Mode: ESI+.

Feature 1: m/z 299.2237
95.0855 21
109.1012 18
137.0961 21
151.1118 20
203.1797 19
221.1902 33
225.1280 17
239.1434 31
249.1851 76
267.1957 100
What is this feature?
C17H31O4+; most likely C17H30O4 as [M+H]+. No structure assigned. Estimated probability 0.95. tR 5.9 min.
Fragment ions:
  95.0855 C7H11+
  109.1012 C8H13+ loss of C9H18O4
  137.0961 C9H13O+ loss of C8H18O3
  151.1118 C10H15O+ loss of C7H16O3
  203.1797 C15H23+ loss of C2H8O4
  221.1902 C15H25O+ loss of C2H6O3
  249.1851 C16H25O2+ loss of CH6O2
  267.1957 C16H27O3+ loss of CH4O

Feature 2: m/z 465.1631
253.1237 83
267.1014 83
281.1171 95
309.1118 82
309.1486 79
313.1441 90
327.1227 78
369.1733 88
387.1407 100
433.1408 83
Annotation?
Not annotated. tR 4.6 min.

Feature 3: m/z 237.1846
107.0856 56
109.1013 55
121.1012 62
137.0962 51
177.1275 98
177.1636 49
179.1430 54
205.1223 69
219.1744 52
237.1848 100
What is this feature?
The ion is C15H25O2+. Estimated probability 1.00. tR 5.5 min.
Fragment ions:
  107.0856 C8H11+ loss of C7H14O2
  109.1013 C8H13+ loss of C7H12O2
  121.1012 C9H13+ loss of C6H12O2
  137.0962 C9H13O+ loss of C6H12O
  177.1275 C12H17O+ loss of C3H8O
  177.1636 C13H21+ loss of C2H4O2
  179.1430 C12H19O+ loss of C3H6O
  219.1744 C15H23O+ loss of H2O
  237.1848 precursor

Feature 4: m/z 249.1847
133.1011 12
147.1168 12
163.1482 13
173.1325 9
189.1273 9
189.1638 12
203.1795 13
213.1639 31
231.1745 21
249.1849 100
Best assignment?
The ion is C16H25O2+. Estimated probability 1.00. tR 5.8 min.
Fragment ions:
  133.1011 C10H13+ loss of C6H12O2
  147.1168 C11H15+ loss of C5H10O2
  163.1482 C12H19+ loss of C4H6O2
  173.1325 C13H17+ loss of C3H8O2
  189.1273 C13H17O+ loss of C3H8O
  189.1638 C14H21+ loss of C2H4O2
  203.1795 C15H23+ loss of CH2O2
  213.1639 C16H21+ loss of 2 H2O
  231.1745 C16H23O+ loss of H2O
  249.1849 precursor

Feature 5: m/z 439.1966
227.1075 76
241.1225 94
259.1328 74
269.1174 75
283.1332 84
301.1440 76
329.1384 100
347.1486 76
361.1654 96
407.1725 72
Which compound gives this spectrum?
The ion is C22H31O9+. Estimated probability 0.93. tR 5.1 min.
Fragment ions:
  227.1075 C15H15O2+
  241.1225 C16H17O2+ loss of C6H14O7
  259.1328 C16H19O3+ loss of C6H12O6
  301.1440 C18H21O4+ loss of C4H10O5
  329.1384 C19H21O5+ loss of C3H10O4
  347.1486 C19H23O6+ loss of C3H8O3
  361.1654 C20H25O6+ loss of C2H6O3

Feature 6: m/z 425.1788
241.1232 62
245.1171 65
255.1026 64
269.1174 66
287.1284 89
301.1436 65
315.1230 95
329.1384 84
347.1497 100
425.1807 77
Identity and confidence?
C21H29O9+; most likely C21H28O9 as [M+H]+. No structure assigned. Estimated probability 0.95. tR 4.7 min.
Fragment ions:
  241.1232 C16H17O2+ loss of C5H12O7
  245.1171 C15H17O3+ loss of C6H12O6
  287.1284 C17H19O4+ loss of C4H10O5
  301.1436 C18H21O4+ loss of C3H8O5
  315.1230 C18H19O5+ loss of C3H10O4
  329.1384 C19H21O5+ loss of C2H8O4
  347.1497 C19H23O6+ loss of C2H6O3
  425.1807 precursor

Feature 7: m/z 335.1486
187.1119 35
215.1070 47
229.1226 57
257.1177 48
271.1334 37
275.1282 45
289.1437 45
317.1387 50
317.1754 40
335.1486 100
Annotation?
The ion is C18H23O6+. Estimated probability 1.00. tR 4.7 min.
Fragment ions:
  187.1119 C13H15O+ loss of C5H8O5
  215.1070 C14H15O2+ loss of C4H8O4
  229.1226 C15H17O2+ loss of C3H6O4
  257.1177 C16H17O3+ loss of C2H6O3
  271.1334 C17H19O3+ loss of CH2O2 + H2O
  275.1282 C16H19O4+ loss of C2H4O2
  289.1437 C17H21O4+ loss of CH2O2
  317.1387 C18H21O5+ loss of H2O
  335.1486 precursor

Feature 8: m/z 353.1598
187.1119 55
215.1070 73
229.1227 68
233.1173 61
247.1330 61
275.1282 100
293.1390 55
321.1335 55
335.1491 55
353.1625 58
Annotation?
No annotation. tR 4.7 min.

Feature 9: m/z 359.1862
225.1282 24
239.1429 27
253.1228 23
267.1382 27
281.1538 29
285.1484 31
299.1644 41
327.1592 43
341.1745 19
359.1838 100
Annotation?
The ion is C21H27O5+. Estimated probability 1.00. tR 5.7 min.
Fragment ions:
  225.1282 C16H17O+ loss of C5H10O4
  239.1429 C17H19O+ loss of C4H8O4
  253.1228 C17H17O2+ loss of C4H10O3
  267.1382 C18H19O2+ loss of C3H8O3
  281.1538 C19H21O2+ loss of C2H6O3
  285.1484 C18H21O3+ loss of C3H6O2
  299.1644 C19H23O3+ loss of C2H4O2
  327.1592 C20H23O4+ loss of CH4O
  341.1745 C21H25O4+ loss of H2O
  359.1838 precursor

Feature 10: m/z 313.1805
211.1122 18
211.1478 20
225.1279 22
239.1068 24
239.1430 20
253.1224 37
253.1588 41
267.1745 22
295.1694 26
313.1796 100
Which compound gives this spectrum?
The ion is C20H25O3+. Estimated probability 0.99. tR 5.8 min.
Fragment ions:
  211.1122 C15H15O+ loss of C5H10O2
  211.1478 C16H19+ loss of C4H6O3
  225.1279 C16H17O+ loss of C4H8O2
  239.1068 C16H15O2+ loss of C4H10O
  239.1430 C17H19O+ loss of C3H6O2
  253.1224 C17H17O2+ loss of C3H8O
  253.1588 C18H21O+ loss of C2H4O2
  267.1745 C19H23O+ loss of CH2O2
  295.1694 C20H23O2+ loss of H2O
  313.1796 precursor

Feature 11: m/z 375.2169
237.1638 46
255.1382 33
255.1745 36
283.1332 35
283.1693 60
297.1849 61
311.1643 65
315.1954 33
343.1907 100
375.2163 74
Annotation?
The ion is C22H31O5+. Estimated probability 1.00. tR 5.8 min.
Fragment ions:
  237.1638 C18H21+ loss of C4H10O5
  255.1382 C17H19O2+ loss of C5H12O3
  255.1745 C18H23O+ loss of C4H8O4
  283.1693 C19H23O2+ loss of C3H8O3
  297.1849 C20H25O2+ loss of C2H6O3
  311.1643 C20H23O3+ loss of C2H8O2
  315.1954 C20H27O3+ loss of C2H4O2
  343.1907 C21H27O4+ loss of CH4O
  375.2163 precursor

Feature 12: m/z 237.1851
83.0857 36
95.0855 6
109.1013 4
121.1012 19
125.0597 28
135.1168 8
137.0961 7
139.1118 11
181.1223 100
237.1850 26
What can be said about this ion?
C15H25O2+; most likely C15H24O2 as [M+H]+. No structure assigned. Class: Prenol lipids. Estimated probability 0.98. tR 5.9 min.
Possible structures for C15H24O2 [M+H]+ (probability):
  BHT-OH, CC1(O)C=C(C(C)(C)C)C(=O)C(C(C)(C)C)=C1, p=10%
  not listed, p=90%
Fragment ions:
  83.0857 C6H11+ loss of C9H14O2
  95.0855 C7H11+ loss of C8H14O2
  109.1013 C8H13+ loss of C7H12O2
  121.1012 C9H13+ loss of C6H12O2
  125.0597 C7H9O2+ loss of C8H16
  135.1168 C10H15+ loss of C5H10O2
  137.0961 C9H13O+ loss of C6H12O
  139.1118 C9H15O+ loss of C6H10O
  181.1223 C11H17O2+ loss of C4H8
  237.1850 precursor

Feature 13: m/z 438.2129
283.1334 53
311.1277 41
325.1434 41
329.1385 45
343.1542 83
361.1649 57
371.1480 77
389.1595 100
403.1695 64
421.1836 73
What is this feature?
C22H32NO8+; most likely C22H28O8 as [M+NH4]+. No structure assigned. Estimated probability 0.97. tR 5.2 min.
Fragment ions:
  311.1277 C19H19O4+ loss of C3H13NO4
  325.1434 C20H21O4+ loss of C2H11NO4
  329.1385 C19H21O5+ loss of C3H11NO3
  343.1542 C20H23O5+ loss of C2H9NO3
  361.1649 C20H25O6+ loss of C2H7NO2
  371.1480 C21H23O6+ loss of CH9NO2
  389.1595 C21H25O7+ loss of CH7NO

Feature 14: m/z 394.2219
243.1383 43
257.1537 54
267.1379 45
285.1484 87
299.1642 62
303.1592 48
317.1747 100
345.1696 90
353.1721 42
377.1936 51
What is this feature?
C21H32NO6+; most likely C21H28O6 as [M+NH4]+. No structure assigned. Estimated probability 0.97. tR 5.7 min.
Fragment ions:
  243.1383 C16H19O2+ loss of C5H13NO4
  257.1537 C17H21O2+ loss of C4H11NO4
  267.1379 C18H19O2+ loss of C3H13NO4
  285.1484 C18H21O3+ loss of C3H11NO3
  299.1642 C19H23O3+ loss of C2H9NO3
  303.1592 C18H23O4+ loss of C3H9NO2
  317.1747 C19H25O4+ loss of C2H7NO2
  345.1696 C20H25O5+ loss of CH7NO

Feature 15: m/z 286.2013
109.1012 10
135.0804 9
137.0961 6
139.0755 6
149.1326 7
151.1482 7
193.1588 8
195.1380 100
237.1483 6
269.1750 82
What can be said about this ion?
C15H28NO4+; most likely C15H24O4 as [M+NH4]+. No structure assigned. Estimated probability 0.99. tR 5.7 min.
Fragment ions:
  109.1012 C8H13+ loss of C7H15NO4
  135.0804 C9H11O+ loss of C6H17NO3
  137.0961 C9H13O+ loss of C6H15NO3
  139.0755 C8H11O2+ loss of C7H17NO2
  149.1326 C11H17+ loss of C4H11NO4
  151.1482 C11H19+ loss of C4H9NO4
  193.1588 C13H21O+ loss of C2H7NO3
  195.1380 C12H19O2+ loss of C3H9NO2
  237.1483 C14H21O3+ loss of CH7NO
  269.1750 C15H25O4+ loss of NH3

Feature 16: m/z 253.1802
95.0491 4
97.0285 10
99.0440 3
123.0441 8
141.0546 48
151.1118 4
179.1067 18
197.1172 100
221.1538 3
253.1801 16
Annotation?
C15H25O3+; most likely C15H24O3 as [M+H]+. No structure assigned. Estimated probability 0.94. tR 5.8 min.
Possible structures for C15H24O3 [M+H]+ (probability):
  5,7-ditert-butyl-8-oxabicyclo[3.2.1]octane-3,6-dione, CC(C)(C)C1C(=O)C2(C(C)(C)C)CC(=O)CC1O2, p=9%
  CC(C)(C)CC(=O)C=CC=CC(=O)OC(C)(C)C (in silico), p=4%
  not listed, p=87%
Fragment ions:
  97.0285 C5H5O2+ loss of C10H20O
  123.0441 C7H7O2+ loss of C8H18O
  141.0546 C7H9O3+ loss of C8H16
  179.1067 C11H15O2+ loss of C4H10O
  197.1172 C11H17O3+ loss of C4H8
  253.1801 precursor

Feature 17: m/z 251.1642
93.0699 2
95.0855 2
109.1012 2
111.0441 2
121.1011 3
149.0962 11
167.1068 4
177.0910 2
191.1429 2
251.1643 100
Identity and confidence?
The ion is C15H23O3+. Estimated probability 0.99. tR 5.9 min.
Fragment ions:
  93.0699 C7H9+ loss of C8H14O3
  95.0855 C7H11+ loss of C8H12O3
  109.1012 C8H13+ loss of C7H10O3
  111.0441 C6H7O2+ loss of C9H16O
  121.1011 C9H13+ loss of C6H10O3
  149.0962 C10H13O+ loss of C5H10O2
  167.1068 C10H15O2+ loss of C5H8O
  177.0910 C11H13O2+ loss of C4H10O
  191.1429 C13H19O+ loss of C2H4O2
  251.1643 precursor

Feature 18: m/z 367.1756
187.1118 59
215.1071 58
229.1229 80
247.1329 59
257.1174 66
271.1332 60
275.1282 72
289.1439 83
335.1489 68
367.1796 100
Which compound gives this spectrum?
Unassigned. tR 5.2 min.

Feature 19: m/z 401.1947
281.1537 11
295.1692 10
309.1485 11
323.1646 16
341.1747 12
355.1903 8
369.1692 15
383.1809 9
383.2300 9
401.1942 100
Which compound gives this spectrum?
The ion is C23H29O6+. Estimated probability 0.97. tR 5.6 min.
Fragment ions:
  281.1537 C19H21O2+ loss of C4H8O4
  295.1692 C20H23O2+ loss of C3H6O4
  309.1485 C20H21O3+ loss of C3H8O3
  323.1646 C21H23O3+ loss of C2H6O3
  341.1747 C21H25O4+ loss of C2H4O2
  355.1903 C22H27O4+ loss of CH2O2
  369.1692 C22H25O5+ loss of CH4O
  401.1942 precursor

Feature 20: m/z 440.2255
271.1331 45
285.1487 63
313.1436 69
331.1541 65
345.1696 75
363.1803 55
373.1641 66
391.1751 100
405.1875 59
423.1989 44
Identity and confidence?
C22H34NO8+; most likely C22H30O8 as [M+NH4]+. No structure assigned. Estimated probability 0.97. tR 5.5 min.
Fragment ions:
  313.1436 C19H21O4+ loss of C3H13NO4
  331.1541 C19H23O5+ loss of C3H11NO3
  345.1696 C20H25O5+ loss of C2H9NO3
  363.1803 C20H27O6+ loss of C2H7NO2
  373.1641 C21H25O6+ loss of CH9NO2
  391.1751 C21H27O7+ loss of CH7NO

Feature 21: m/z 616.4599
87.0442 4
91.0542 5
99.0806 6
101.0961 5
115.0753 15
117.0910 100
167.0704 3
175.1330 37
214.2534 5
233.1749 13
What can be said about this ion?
[M+NH4]+ of C30H62O11: PPG (10), CC(O)COC(C)COC(C)COC(C)COC(C)COC(C)COC(C)COC(C)COC(C)COC(C)CO, or an isomer much like it. Class: Organooxygen compounds. Estimated probability 0.92. tR 5.4 min.
Possible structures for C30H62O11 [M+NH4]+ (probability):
  PPG (10), CC(O)COC(C)COC(C)COC(C)COC(C)COC(C)COC(C)COC(C)COC(C)COC(C)CO, p=46%
  CC(O)COC(C)COC(C)COC(C)COC(C)COCC(C)OCC(C)OCC(C)OCC(C)OCC(C)O, p=10%
  not listed, p=44%
Fragment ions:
  91.0542 C7H7+
  99.0806 C6H11O+
  101.0961 C6H13O+
  115.0753 C6H11O2+
  117.0910 C6H13O2+
  175.1330 C9H19O3+
  214.2534 C14H32N+
  233.1749 C12H25O4+

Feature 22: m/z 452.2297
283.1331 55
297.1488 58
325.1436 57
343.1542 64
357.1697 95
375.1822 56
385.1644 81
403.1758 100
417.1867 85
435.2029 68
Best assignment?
The ion is C23H34NO8+. Class: Prenol lipids. Estimated probability 0.99. tR 5.4 min.
Fragment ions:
  325.1436 C20H21O4+ loss of C3H13NO4
  343.1542 C20H23O5+ loss of C3H11NO3
  357.1697 C21H25O5+ loss of C2H9NO3
  375.1822 C21H27O6+ loss of C2H7NO2
  385.1644 C22H25O6+ loss of CH9NO2
  403.1758 C22H27O7+ loss of CH7NO
  435.2029 C23H31O8+ loss of NH3

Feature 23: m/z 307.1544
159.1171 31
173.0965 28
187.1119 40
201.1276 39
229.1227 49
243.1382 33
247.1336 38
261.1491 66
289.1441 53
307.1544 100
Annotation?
The ion is C17H23O5+. Estimated probability 0.99. tR 4.6 min.
Fragment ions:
  159.1171 C12H15+ loss of C5H8O5
  173.0965 C12H13O+ loss of C5H10O4
  187.1119 C13H15O+ loss of C4H8O4
  201.1276 C14H17O+ loss of C3H6O4
  229.1227 C15H17O2+ loss of C2H6O3
  243.1382 C16H19O2+ loss of CH2O2 + H2O
  247.1336 C15H19O3+ loss of C2H4O2
  261.1491 C16H21O3+ loss of CH2O2
  289.1441 C17H21O4+ loss of H2O
  307.1544 precursor

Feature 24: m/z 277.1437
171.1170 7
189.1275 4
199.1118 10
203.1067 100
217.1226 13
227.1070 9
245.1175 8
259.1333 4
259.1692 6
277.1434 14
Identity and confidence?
The ion is C16H21O4+. Estimated probability 1.00. tR 5.6 min.
Fragment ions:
  171.1170 C13H15+ loss of C3H6O4
  199.1118 C14H15O+ loss of C2H6O3
  203.1067 C13H15O2+ loss of C3H6O2
  217.1226 C14H17O2+ loss of C2H4O2
  227.1070 C15H15O2+ loss of CH6O2
  245.1175 C15H17O3+ loss of CH4O
  259.1333 C16H19O3+ loss of H2O
  277.1434 precursor

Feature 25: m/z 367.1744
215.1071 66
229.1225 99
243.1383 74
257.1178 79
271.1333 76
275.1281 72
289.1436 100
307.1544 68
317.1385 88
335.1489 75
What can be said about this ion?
Unassigned. tR 5.0 min.

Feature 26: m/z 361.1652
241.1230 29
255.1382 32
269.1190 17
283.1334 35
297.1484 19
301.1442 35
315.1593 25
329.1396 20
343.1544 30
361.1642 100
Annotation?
The ion is C20H25O6+. Estimated probability 1.00. tR 5.0 min.
Fragment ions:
  241.1230 C16H17O2+ loss of C4H8O4
  255.1382 C17H19O2+ loss of C3H6O4
  283.1334 C18H19O3+ loss of C2H6O3
  297.1484 C19H21O3+ loss of CH2O2 + H2O
  301.1442 C18H21O4+ loss of C2H4O2
  315.1593 C19H23O4+ loss of CH2O2
  329.1396 C19H21O5+ loss of CH4O
  343.1544 C20H23O5+ loss of H2O
  361.1642 precursor

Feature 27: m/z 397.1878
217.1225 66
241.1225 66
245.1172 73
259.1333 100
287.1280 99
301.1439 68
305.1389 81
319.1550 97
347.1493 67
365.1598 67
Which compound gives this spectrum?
C20H29O8+; most likely C20H28O8 as [M+H]+. No structure assigned. Estimated probability 0.96. tR 5.2 min.
Fragment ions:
  217.1225 C14H17O2+ loss of C6H12O6
  245.1172 C15H17O3+ loss of C5H12O5
  259.1333 C16H19O3+ loss of C4H10O5
  287.1280 C17H19O4+ loss of C3H10O4
  301.1439 C18H21O4+ loss of C2H8O4
  305.1389 C17H21O5+ loss of C3H8O3
  319.1550 C18H23O5+ loss of C2H6O3
  347.1493 C19H23O6+ loss of CH6O2
  365.1598 C19H25O7+ loss of CH4O

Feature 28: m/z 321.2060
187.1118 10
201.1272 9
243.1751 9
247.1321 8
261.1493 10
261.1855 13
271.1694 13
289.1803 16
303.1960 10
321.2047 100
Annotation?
The ion is C19H29O4+. Estimated probability 1.00. tR 5.9 min.
Fragment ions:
  187.1118 C13H15O+ loss of C6H14O3
  201.1272 C14H17O+ loss of C5H12O3
  243.1751 C17H23O+ loss of C2H6O3
  247.1321 C15H19O3+ loss of C4H10O
  261.1493 C16H21O3+ loss of C3H8O
  261.1855 C17H25O2+ loss of C2H4O2
  271.1694 C18H23O2+ loss of CH6O2
  289.1803 C18H25O3+ loss of CH4O
  303.1960 C19H27O3+ loss of H2O
  321.2047 precursor

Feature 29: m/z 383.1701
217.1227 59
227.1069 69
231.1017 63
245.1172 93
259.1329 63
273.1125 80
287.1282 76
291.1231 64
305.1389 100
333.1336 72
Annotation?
C19H27O8+; most likely C19H26O8 as [M+H]+. No structure assigned. Estimated probability 0.94. tR 4.7 min.
Fragment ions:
  217.1227 C14H17O2+ loss of C5H10O6
  231.1017 C14H15O3+ loss of C5H12O5
  245.1172 C15H17O3+ loss of C4H10O5
  259.1329 C16H19O3+ loss of C3H8O5
  273.1125 C16H17O4+ loss of C3H10O4
  287.1282 C17H19O4+ loss of C2H8O4
  291.1231 C16H19O5+ loss of C3H8O3
  305.1389 C17H21O5+ loss of C2H6O3
  333.1336 C18H21O6+ loss of CH6O2

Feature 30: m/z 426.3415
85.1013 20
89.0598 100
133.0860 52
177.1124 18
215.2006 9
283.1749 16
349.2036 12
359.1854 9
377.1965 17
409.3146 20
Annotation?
C21H48NO7+; most likely C21H44O7 as [M+NH4]+. No structure assigned. Class: Organooxygen compounds. Estimated probability 0.98. tR 5.8 min.
Possible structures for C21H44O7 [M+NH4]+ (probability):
  CCCCCCCCCOCCOCCOCCOCCOCCOCCO, p=27%
  not listed, p=73%
Fragment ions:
  85.1013 C6H13+
  89.0598 C4H9O2+
  133.0860 C6H13O3+
  177.1124 C8H17O4+
  215.2006 C13H27O2+
  283.1749 C12H27O7+ loss of C9H21N
  409.3146 C21H45O7+ loss of NH3

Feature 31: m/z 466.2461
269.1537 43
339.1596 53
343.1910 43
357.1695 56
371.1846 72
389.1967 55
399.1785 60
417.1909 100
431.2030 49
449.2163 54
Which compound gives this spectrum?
C24H36NO8+; most likely C24H32O8 as [M+NH4]+. No structure assigned. Estimated probability 0.96. tR 5.5 min.
Fragment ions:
  269.1537 C18H21O2+ loss of C6H15NO6
  339.1596 C21H23O4+ loss of C3H13NO4
  343.1910 C21H27O4+ loss of C3H9NO4
  357.1695 C21H25O5+ loss of C3H11NO3
  371.1846 C22H27O5+ loss of C2H9NO3
  389.1967 C22H29O6+ loss of C2H7NO2
  399.1785 C23H27O6+ loss of CH9NO2
  417.1909 C23H29O7+ loss of CH7NO
  449.2163 C24H33O8+ loss of NH3

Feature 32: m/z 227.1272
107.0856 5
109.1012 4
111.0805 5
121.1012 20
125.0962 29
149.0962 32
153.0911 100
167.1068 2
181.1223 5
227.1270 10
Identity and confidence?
C12H19O4+; most likely C12H18O4 as [M+H]+. No structure assigned. Estimated probability 0.92. tR 5.3 min.
Fragment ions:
  107.0856 C8H11+ loss of C4H8O4
  111.0805 C7H11O+ loss of C5H8O3
  121.1012 C9H13+ loss of C3H6O4
  125.0962 C8H13O+ loss of C4H6O3
  149.0962 C10H13O+ loss of C2H6O3
  153.0911 C9H13O2+ loss of C3H6O2
  181.1223 C11H17O2+ loss of CH2O2
  227.1270 precursor

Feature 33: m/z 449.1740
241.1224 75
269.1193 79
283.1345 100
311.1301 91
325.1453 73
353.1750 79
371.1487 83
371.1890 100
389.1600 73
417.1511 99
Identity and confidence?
Unassigned. tR 4.8 min.

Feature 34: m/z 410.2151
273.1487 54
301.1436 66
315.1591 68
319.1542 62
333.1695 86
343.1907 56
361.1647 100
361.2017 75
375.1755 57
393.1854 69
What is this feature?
C21H32NO7+; most likely C21H28O7 as [M+NH4]+. No structure assigned. Estimated probability 0.95. tR 5.7 min.
Fragment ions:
  273.1487 C17H21O3+ loss of C4H11NO4
  301.1436 C18H21O4+ loss of C3H11NO3
  315.1591 C19H23O4+ loss of C2H9NO3
  319.1542 C18H23O5+ loss of C3H9NO2
  333.1695 C19H25O5+ loss of C2H7NO2
  361.1647 C20H25O6+ loss of CH7NO

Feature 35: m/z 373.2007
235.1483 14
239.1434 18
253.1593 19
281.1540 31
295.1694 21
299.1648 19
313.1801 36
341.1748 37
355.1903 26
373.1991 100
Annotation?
The ion is C22H29O5+. Estimated probability 1.00. tR 5.9 min.
Fragment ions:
  235.1483 C18H19+ loss of C4H10O5
  239.1434 C17H19O+ loss of C5H10O4
  253.1593 C18H21O+ loss of C4H8O4
  281.1540 C19H21O2+ loss of C3H8O3
  295.1694 C20H23O2+ loss of C2H6O3
  299.1648 C19H23O3+ loss of C3H6O2
  313.1801 C20H25O3+ loss of C2H4O2
  341.1748 C21H25O4+ loss of CH4O
  355.1903 C22H27O4+ loss of H2O
  373.1991 precursor

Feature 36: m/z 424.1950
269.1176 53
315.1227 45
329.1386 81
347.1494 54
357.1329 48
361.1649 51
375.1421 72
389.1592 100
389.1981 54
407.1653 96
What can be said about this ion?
C21H30NO8+; most likely C21H26O8 as [M+NH4]+. No structure assigned. Estimated probability 0.96. tR 4.9 min.
Fragment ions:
  315.1227 C18H19O5+ loss of C3H11NO3
  329.1386 C19H21O5+ loss of C2H9NO3
  347.1494 C19H23O6+ loss of C2H7NO2
  357.1329 C20H21O6+ loss of CH9NO2
  361.1649 C20H25O6+ loss of CH5NO2
  389.1592 C21H25O7+ loss of H2O + NH3

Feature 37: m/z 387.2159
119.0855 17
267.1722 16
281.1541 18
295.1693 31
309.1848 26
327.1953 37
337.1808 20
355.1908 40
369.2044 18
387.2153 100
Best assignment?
The ion is C23H31O5+. Estimated probability 1.00. tR 5.9 min.
Fragment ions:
  119.0855 C9H11+
  281.1541 C19H21O2+ loss of C4H10O3
  295.1693 C20H23O2+ loss of C3H8O3
  309.1848 C21H25O2+ loss of C2H6O3
  327.1953 C21H27O3+ loss of C2H4O2
  337.1808 C22H25O3+ loss of CH6O2
  355.1908 C22H27O4+ loss of CH4O
  369.2044 C23H29O4+ loss of H2O
  387.2153 precursor

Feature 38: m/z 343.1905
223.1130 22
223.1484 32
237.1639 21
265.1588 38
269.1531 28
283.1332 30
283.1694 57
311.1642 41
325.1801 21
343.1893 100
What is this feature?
The ion is C21H27O4+. Estimated probability 1.00. tR 5.9 min.
Fragment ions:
  223.1130 C16H15O+ loss of C5H12O3
  223.1484 C17H19+ loss of C4H8O4
  237.1639 C18H21+ loss of C3H6O4
  265.1588 C19H21O+ loss of C2H6O3
  269.1531 C18H21O2+ loss of C3H6O2
  283.1332 C18H19O3+ loss of C3H8O
  283.1694 C19H23O2+ loss of C2H4O2
  311.1642 C20H23O3+ loss of CH4O
  325.1801 C21H25O3+ loss of H2O
  343.1893 precursor

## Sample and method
Source given for the study: environmental samples
Acquired on: Q Exactive
Run details: setting: Station M; extract: solid phase extraction (PPL), methanol; material: dissolved organic matter from seawater (PPL extract); method: C18 reverse phase, Q Exactive, positive ESI
Dataset: Lab ETNP 2017 and 2018
Keywords: DOM, marine metabolomes
Repository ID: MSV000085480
